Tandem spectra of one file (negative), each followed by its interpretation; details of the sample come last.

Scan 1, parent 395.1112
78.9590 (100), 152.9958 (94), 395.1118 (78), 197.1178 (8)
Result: No annotation. Collision energy 27.5.

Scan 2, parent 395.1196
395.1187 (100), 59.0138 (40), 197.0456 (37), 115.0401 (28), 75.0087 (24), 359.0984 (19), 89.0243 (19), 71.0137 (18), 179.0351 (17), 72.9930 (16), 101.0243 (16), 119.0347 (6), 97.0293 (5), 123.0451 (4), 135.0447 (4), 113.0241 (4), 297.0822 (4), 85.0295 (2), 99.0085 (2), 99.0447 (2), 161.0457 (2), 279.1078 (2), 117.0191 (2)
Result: Ion formula C15H23O12-; adduct and structure open. Estimated probability 0.99. Collision energy 27.5.
Annotated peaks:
59.0138: C2H3O2-
71.0137: C3H3O2-
72.9930: C2HO3-
75.0087: C2H3O3-
85.0295: C4H5O2-
89.0243: C3H5O3-
97.0293: C5H5O2-
99.0085: C4H3O3-
99.0447: C5H7O2-
101.0243: C4H5O3-
113.0241: C5H5O3-
115.0401: C5H7O3-
117.0191: C4H5O4-
119.0347: C4H7O4-
123.0451: C7H7O2-
135.0447: C8H7O2-
161.0457: C6H9O5-
179.0351: C9H7O4-
197.0456: C9H9O5-
279.1078: C11H19O8-
297.0822: C10H17O10- loss of C5H6O2
359.0984: C15H19O10- loss of 2 H2O
395.1187: C15H23O12- precursor

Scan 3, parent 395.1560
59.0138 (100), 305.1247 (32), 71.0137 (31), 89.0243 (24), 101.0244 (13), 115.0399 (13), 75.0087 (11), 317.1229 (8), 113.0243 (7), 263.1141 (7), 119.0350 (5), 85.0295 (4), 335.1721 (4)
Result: Ion formula C16H27O11-; adduct and structure open. Estimated probability 0.97. Collision energy 27.5.
Annotated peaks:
59.0138: C2H3O2-
71.0137: C3H3O2-
75.0087: C2H3O3-
85.0295: C4H5O2-
89.0243: C3H5O3-
101.0244: C4H5O3-
113.0243: C5H5O3-
115.0399: C5H7O3-
119.0350: C4H7O4-
263.1141: C11H19O7-
305.1247: C13H21O8- loss of C3H6O3

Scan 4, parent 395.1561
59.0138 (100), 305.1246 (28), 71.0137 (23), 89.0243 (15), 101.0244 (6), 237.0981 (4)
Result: Ion formula C16H27O11-; adduct and structure open. Estimated probability 0.97. Collision energy 27.5.
Annotated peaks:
59.0138: C2H3O2-
71.0137: C3H3O2-
89.0243: C3H5O3-
101.0244: C4H5O3-
237.0981: C9H17O7-
305.1246: C13H21O8- loss of C3H6O3

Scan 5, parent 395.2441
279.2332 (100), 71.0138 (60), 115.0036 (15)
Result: Likely formula C22H36O6 ([M-H]-, ion C22H35O6-). Likely class: Fatty Acyls. Estimated probability 0.99. Collision energy 27.5.
Annotated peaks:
71.0138: C3H3O2-
115.0036: C4H3O4-
279.2332: C18H31O2-

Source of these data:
Species named by the depositors: Coptis chinensis
Acquired on: Q Exactive
Project: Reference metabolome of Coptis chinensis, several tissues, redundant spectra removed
